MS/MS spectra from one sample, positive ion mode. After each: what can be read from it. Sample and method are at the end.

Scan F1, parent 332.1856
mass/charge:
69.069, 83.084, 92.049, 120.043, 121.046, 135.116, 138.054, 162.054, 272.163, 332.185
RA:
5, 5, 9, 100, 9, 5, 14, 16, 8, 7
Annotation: Composition C19H26NO4+; not identified further. Elutes at 13.3 min.
Peak formulas, by exact mass: 69.069 C5H9+; 83.084 C6H11+; 92.049 C6H6N+; 120.043 C7H6NO+; 135.116 C10H15+ (C9H11NO4 lost); 138.054 C7H8NO2+ (C12H18O2 lost); 162.054 C9H8NO2+ (C10H18O2 lost); 272.163 C17H22NO2+ (C2H4O2 lost); 332.185 precursor

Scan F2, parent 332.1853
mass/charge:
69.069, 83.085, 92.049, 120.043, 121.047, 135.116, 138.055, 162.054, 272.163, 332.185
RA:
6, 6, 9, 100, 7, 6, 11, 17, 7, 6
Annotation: Composition C19H26NO4+; not identified further. Elutes at 13.3 min.
Peak formulas, by exact mass: 69.069 C5H9+; 83.085 C6H11+; 92.049 C6H6N+; 120.043 C7H6NO+; 135.116 C10H15+ (C9H11NO4 lost); 138.055 C7H8NO2+ (C12H18O2 lost); 162.054 C9H8NO2+ (C10H18O2 lost); 272.163 C17H22NO2+ (C2H4O2 lost); 332.185 precursor

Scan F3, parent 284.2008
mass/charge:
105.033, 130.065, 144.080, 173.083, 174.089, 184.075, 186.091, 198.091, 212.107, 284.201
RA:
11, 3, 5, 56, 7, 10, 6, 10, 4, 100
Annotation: Composition C19H26NO+; not identified further. Likely class: Quinolines and derivatives. Elutes at 14.0 min.
Peak formulas, by exact mass: 105.033 C7H5O+ (C12H21N lost); 130.065 C9H8N+ (C10H18O lost); 144.080 C10H10N+ (C9H16O lost); 173.083 C11H11NO+•; 184.075 C12H10NO+ (C7H16 lost); 186.091 C12H12NO+ (C7H14 lost); 198.091 C13H12NO+ (C6H14 lost); 212.107 C14H14NO+ (C5H12 lost); 284.201 precursor

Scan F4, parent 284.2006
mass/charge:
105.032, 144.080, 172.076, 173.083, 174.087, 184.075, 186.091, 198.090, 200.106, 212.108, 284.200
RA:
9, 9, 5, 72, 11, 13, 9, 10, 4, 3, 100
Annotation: Composition C19H26NO+; not identified further. Likely class: Quinolines and derivatives. Elutes at 14.0 min.
Peak formulas, by exact mass: 105.032 C7H5O+ (C12H21N lost); 144.080 C10H10N+ (C9H16O lost); 172.076 C11H10NO+ (C8H16 lost); 173.083 C11H11NO+•; 184.075 C12H10NO+ (C7H16 lost); 186.091 C12H12NO+ (C7H14 lost); 200.106 C13H14NO+ (C6H12 lost); 284.200 precursor

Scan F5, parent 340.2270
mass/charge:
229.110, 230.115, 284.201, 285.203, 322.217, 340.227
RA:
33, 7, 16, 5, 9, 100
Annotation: Not annotated. Elutes at 14.0 min.

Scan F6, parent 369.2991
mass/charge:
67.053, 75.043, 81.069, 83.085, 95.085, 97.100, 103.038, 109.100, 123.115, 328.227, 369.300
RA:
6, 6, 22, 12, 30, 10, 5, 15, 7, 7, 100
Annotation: Composition C22H41O4+; not identified further. Elutes at 14.1 min.
Peak formulas, by exact mass: 67.053 C5H7+; 81.069 C6H9+; 83.085 C6H11+; 95.085 C7H11+; 97.100 C7H13+; 103.038 C4H7O3+; 109.100 C8H13+; 369.300 precursor

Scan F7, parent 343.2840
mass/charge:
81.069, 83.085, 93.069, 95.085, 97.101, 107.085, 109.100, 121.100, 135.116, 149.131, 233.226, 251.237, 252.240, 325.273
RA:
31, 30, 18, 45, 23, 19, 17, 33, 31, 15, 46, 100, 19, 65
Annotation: Lipid MG 17:1 (C20H38O4, [M+H]+); chains and positions are not fixed. Elutes at 14.2 min.
Peak formulas, by exact mass: 81.069 C6H9+; 83.085 C6H11+; 93.069 C7H9+; 95.085 C7H11+; 97.101 C7H13+; 107.085 C8H11+; 109.100 C8H13+; 121.100 C9H13+; 135.116 C10H15+; 149.131 C11H17+ (C9H22O4 lost); 233.226 C17H29+ (C3H10O4 lost); 251.237 C17H31O+ (C3H8O3 lost); 325.273 C20H37O3+ (H2O lost)

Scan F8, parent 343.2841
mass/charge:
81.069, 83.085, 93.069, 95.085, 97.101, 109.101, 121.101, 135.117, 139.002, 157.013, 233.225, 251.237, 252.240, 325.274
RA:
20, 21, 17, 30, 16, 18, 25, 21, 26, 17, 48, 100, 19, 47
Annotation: Lipid MG 17:1 (C20H38O4, [M+H]+); chains and positions are not fixed. Elutes at 14.4 min.
Peak formulas, by exact mass: 81.069 C6H9+; 83.085 C6H11+; 93.069 C7H9+; 95.085 C7H11+; 97.101 C7H13+; 109.101 C8H13+; 121.101 C9H13+; 135.117 C10H15+; 233.225 C17H29+ (C3H10O4 lost); 251.237 C17H31O+ (C3H8O3 lost); 325.274 C20H37O3+ (H2O lost)

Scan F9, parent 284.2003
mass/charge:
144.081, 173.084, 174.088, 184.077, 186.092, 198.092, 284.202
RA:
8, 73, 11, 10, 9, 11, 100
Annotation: Not annotated. Elutes at 14.5 min.

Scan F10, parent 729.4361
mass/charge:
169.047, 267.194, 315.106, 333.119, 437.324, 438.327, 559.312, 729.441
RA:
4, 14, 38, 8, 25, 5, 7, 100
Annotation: Ion C36H66NaO13+, likely [M+Na]+ of C36H66O13; structure open. Elutes at 14.6 min.
Structure candidates for C36H66O13 [M+Na]+, most likely first: CCCCCCCCCCCC(CC(=O)OC(CCCCCCC)CC(=O)O)OC1OC(C)C(O)C(O)C1OC1OC(C)C(O)C(O)C1O (in silico) 0.19; something else 0.81
Peak formulas, by exact mass: 169.047 C6H10NaO4+; 267.194 C16H27O3+; 315.106 C14H19O8+; 437.324 C26H45O5+; 729.441 precursor

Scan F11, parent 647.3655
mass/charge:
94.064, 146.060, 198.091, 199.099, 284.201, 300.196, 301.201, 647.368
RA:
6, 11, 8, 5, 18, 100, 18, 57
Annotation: No annotation. Elutes at 14.6 min.

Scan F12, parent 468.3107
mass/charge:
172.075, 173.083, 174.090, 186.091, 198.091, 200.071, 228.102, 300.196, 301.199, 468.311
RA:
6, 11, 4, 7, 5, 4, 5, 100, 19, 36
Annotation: Unknown. Elutes at 15.1 min.

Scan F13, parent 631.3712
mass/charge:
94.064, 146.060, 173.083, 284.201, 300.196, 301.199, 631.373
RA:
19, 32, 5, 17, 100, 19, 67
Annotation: No confident match or formula. Elutes at 15.1 min.

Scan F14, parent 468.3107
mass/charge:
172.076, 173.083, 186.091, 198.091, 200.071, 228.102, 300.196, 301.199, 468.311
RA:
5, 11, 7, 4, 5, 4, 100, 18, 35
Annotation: Unassigned. Elutes at 15.1 min.

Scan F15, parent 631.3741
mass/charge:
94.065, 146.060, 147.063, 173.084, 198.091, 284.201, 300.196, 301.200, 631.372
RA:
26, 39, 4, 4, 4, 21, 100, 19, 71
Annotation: Unassigned. Elutes at 15.1 min.

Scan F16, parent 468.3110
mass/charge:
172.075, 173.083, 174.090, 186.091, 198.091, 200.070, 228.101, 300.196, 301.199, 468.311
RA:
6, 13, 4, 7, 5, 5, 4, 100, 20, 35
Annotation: No confident match or formula. Elutes at 15.1 min.

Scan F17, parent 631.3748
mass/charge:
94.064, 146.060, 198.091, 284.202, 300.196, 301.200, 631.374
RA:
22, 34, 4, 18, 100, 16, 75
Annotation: No confident match or formula. Elutes at 15.1 min.

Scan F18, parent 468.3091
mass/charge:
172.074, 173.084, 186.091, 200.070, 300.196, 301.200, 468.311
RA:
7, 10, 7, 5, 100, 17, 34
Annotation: No confident match or formula. Elutes at 15.3 min.

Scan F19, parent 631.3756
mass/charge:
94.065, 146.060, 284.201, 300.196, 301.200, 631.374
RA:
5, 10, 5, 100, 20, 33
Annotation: No annotation. Elutes at 15.3 min.

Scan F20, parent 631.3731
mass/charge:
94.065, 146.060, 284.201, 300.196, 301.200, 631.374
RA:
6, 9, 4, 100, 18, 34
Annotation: Unassigned. Elutes at 15.3 min.

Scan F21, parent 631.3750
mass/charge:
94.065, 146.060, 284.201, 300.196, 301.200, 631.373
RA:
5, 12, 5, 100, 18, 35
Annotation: Unassigned. Elutes at 15.4 min.

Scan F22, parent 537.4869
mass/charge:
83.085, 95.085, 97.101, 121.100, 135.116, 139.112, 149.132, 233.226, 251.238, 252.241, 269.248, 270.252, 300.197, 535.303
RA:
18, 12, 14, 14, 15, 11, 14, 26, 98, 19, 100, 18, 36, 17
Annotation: Composition C34H65O4+; not identified further. Likely class: Fatty Acyls. Elutes at 15.5 min.
Peak formulas, by exact mass: 83.085 C6H11+; 95.085 C7H11+; 97.101 C7H13+; 121.100 C9H13+; 135.116 C10H15+; 139.112 C9H15O+; 149.132 C11H17+; 233.226 C17H29+; 269.248 C17H33O2+

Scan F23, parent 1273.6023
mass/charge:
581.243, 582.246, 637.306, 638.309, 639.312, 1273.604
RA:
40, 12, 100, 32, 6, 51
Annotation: No annotation. Elutes at 15.7 min.

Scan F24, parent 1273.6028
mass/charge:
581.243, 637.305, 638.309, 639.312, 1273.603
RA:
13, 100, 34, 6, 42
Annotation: Unknown. Elutes at 15.7 min.

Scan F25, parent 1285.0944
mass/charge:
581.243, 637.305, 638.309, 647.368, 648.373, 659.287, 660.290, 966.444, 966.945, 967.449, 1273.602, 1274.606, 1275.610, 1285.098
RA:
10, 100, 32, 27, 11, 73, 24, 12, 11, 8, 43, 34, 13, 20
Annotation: Unassigned. Elutes at 15.7 min.

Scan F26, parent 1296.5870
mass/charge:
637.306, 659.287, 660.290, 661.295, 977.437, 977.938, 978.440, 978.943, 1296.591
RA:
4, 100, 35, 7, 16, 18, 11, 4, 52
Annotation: Unassigned. Elutes at 15.7 min.

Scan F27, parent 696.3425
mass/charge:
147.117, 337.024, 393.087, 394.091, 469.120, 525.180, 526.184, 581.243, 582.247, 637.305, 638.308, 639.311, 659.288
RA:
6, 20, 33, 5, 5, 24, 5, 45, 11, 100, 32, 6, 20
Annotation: Not annotated. Elutes at 15.7 min.

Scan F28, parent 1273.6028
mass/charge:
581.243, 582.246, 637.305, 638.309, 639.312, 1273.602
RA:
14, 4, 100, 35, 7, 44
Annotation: Not annotated. Elutes at 15.7 min.

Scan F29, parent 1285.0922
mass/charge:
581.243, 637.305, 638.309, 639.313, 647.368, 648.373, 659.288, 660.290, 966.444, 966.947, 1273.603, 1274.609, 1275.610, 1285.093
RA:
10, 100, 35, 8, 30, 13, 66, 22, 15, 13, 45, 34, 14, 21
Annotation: Unassigned. Elutes at 15.7 min.

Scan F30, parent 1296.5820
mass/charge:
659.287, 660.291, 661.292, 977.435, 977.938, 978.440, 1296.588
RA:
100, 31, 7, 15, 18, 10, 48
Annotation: Unknown. Elutes at 15.8 min.

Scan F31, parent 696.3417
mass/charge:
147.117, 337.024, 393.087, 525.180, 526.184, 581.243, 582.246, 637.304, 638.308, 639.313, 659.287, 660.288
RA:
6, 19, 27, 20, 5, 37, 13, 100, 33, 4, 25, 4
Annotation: Formula C37H42FN9O4 ([M+H]+), rings plus double bonds: 21. No structure assigned. Elutes at 15.8 min.
Peak formulas, by exact mass: 525.180 C29H24FN5O4+•; 581.243 C36H30FN6O+ (CH13N3O3 lost); 637.304 C35H38FN8O3+ (C2H5NO lost)

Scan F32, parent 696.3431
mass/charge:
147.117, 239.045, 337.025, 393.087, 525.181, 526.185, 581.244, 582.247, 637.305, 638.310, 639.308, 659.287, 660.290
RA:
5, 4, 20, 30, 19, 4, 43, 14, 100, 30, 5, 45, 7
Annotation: Not annotated. Elutes at 15.9 min.

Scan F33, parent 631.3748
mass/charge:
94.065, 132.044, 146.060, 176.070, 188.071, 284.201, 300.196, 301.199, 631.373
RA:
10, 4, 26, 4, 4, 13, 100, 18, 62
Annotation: No annotation. Elutes at 15.9 min.

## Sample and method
Organism: Burkholderia thailandensis
Instrument: impact II
Preparation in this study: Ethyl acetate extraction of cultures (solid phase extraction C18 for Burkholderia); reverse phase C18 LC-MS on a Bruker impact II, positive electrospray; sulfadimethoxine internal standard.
Sample: material: bacterial culture extract; extract: ethyl acetate (100%)
